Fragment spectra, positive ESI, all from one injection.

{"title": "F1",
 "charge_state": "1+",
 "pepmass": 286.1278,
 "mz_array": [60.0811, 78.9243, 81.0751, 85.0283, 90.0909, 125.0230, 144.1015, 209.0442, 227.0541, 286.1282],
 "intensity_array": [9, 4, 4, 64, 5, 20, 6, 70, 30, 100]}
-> The ion is C13H20NO6+. (p = 0.99). It comes off at 427 s.
Annotated peaks: 60.0811 C3H10N+; 85.0283 C4H5O2+; 90.0909 C4H12NO+ loss of C9H8O5; 125.0230 C6H5O3+ loss of C7H15NO3; 144.1015 C7H14NO2+ loss of C6H6O4; 209.0442 C10H9O5+ loss of C3H11NO; 227.0541 C10H11O6+ loss of C3H9N; 286.1282 C13H20NO6+ (precursor)

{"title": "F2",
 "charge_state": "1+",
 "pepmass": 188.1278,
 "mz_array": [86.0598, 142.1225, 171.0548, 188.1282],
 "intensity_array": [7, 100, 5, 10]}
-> Likely formula C9H17NO3 ([M+H]+, ion C9H18NO3+). Class: Carboxylic acids and derivatives. (p = 0.90). It comes off at 436 s.
Structure candidates for C9H17NO3 [M+H]+, most likely first: 10% 1-butyl-4-hydroxypyrrolidine-2-carboxylic acid, CCCCN1CC(O)CC1C(=O)O; 90% not listed
Annotated peaks: 86.0598 C4H8NO+ loss of C5H10O2; 142.1225 C8H16NO+ loss of CH2O2; 188.1282 C9H18NO3+ (precursor)

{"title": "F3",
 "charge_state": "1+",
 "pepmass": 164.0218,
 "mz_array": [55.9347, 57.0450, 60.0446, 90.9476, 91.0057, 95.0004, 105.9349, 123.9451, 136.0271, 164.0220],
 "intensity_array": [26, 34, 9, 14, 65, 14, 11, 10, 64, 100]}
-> The ion is C4H7ClN3O2+. This ion alone may not settle the call. (p = 0.93). It comes off at 425 s.
Annotated peaks: 57.0450 C2H5N2+ loss of C2H2ClNO2; 60.0446 C2H6NO+ loss of C2HClN2O; 91.0057 C2H4ClN2+ loss of C2H3NO2; 136.0271 C3H7ClN3O+ loss of CO; 164.0220 C4H7ClN3O2+ (precursor)

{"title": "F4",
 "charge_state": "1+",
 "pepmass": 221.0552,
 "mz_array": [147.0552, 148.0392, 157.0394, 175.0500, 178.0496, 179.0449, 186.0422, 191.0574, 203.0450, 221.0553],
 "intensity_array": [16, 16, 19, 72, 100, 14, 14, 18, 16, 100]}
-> Likely formula C10H8N2O4 ([M+H]+, ion C10H9N2O4+). (p = 0.99). It comes off at 426 s.
Structure candidates for C10H8N2O4 [M+H]+, most likely first: 8% ON=Cc1ccc(-c2ccc(C=NO)o2)o1; 3% N,8-dihydroxy-4-oxo-1H-quinoline-2-carboxamide, O=C(NO)c1cc(=O)c2cccc(O)c2[nH]1; 89% not listed
Annotated peaks: 147.0552 C8H7N2O+ loss of C2H2O3; 148.0392 C8H6NO2+ loss of C2H3NO2; 157.0394 C9H5N2O+ loss of CH2O2 + H2O; 175.0500 C9H7N2O2+ loss of CH2O2; 178.0496 C9H8NO3+ loss of HNCO; 179.0449 C8H7N2O3+ loss of C2H2O; 186.0422 C10H6N2O2+•; 203.0450 C10H7N2O3+ loss of H2O; 221.0553 C10H9N2O4+ (precursor)

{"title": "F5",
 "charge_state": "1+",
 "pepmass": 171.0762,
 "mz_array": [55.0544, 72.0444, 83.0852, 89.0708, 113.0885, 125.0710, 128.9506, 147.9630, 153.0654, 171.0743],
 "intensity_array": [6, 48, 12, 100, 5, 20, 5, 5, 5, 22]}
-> Likely formula C7H10N2O3 ([M+H]+, ion C7H11N2O3+). (p = 0.95). It comes off at 427 s.
Structure candidates for C7H10N2O3 [M+H]+, most likely first: 51% 1-methyl-5-imidazolelactic acid, Cn1cncc1CC(O)C(=O)O; 49% not listed
Annotated peaks: 55.0544 C4H7+ loss of C3H4N2O3; 72.0444 C3H6NO+ loss of C4H5NO2; 83.0852 C6H11+ loss of CN2O3; 89.0708 C3H9N2O+ loss of C4H2O2; 125.0710 C6H9N2O+ loss of CH2O2; 153.0654 C7H9N2O2+ loss of H2O; 171.0743 C7H11N2O3+ (precursor)

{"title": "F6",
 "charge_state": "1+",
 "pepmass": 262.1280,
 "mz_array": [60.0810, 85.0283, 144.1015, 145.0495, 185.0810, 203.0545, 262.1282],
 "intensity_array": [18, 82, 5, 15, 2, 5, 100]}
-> Level 3: CAR 4:1;O2 | C11H19NO6 | [M+H]+. It comes off at 428 s.
Annotated peaks: 60.0810 C3H10N+; 85.0283 C4H5O2+ loss of C7H15NO4; 144.1015 C7H14NO2+ loss of C4H6O4; 145.0495 C6H9O4+ loss of C5H11NO2; 203.0545 C8H11O6+ loss of C3H9N; 262.1282 C11H20NO6+ (precursor)

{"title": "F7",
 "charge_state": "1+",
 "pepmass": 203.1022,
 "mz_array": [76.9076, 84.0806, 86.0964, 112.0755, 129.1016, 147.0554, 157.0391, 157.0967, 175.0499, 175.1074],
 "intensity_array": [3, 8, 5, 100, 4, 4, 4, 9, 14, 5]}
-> Likely formula C8H14N2O4 ([M+H]+, ion C8H15N2O4+). Class: Carboxylic acids and derivatives. (p = 0.93). It comes off at 426 s.
Structure candidates for C8H14N2O4 [M+H]+, most likely first: 21% 2,6-diformamidohexanoic acid, O=CNCCCCC(NC=O)C(=O)O (in silico); 8% 2-amino-6-(oxaldehydoylamino)hexanoic acid, NC(CCCCNC(=O)C=O)C(=O)O; 71% not listed
Annotated peaks: 84.0806 C5H10N+ loss of C3H5NO4; 86.0964 C5H12N+ loss of C3H3NO4; 112.0755 C6H10NO+ loss of C2H5NO3; 129.1016 C6H13N2O+ loss of C2H2O3; 157.0967 C7H13N2O2+ loss of CH2O2; 175.1074 C7H15N2O3+ loss of CO

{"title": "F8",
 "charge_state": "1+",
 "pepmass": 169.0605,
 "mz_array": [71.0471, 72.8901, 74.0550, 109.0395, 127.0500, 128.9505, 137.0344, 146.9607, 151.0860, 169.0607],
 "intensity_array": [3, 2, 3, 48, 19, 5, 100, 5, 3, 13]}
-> Likely formula C7H8N2O3 ([M+H]+, ion C7H9N2O3+). (p = 0.99). It comes off at 431 s.
Annotated peaks: 109.0395 C5H5N2O+ loss of C2H4O2; 127.0500 C5H7N2O2+ loss of C2H2O; 137.0344 C6H5N2O2+ loss of CH4O; 169.0607 C7H9N2O3+ (precursor)

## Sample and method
Source: Homo sapiens
Method: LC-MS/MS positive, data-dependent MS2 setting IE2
Material: serum (reference material SRM 971)
Project: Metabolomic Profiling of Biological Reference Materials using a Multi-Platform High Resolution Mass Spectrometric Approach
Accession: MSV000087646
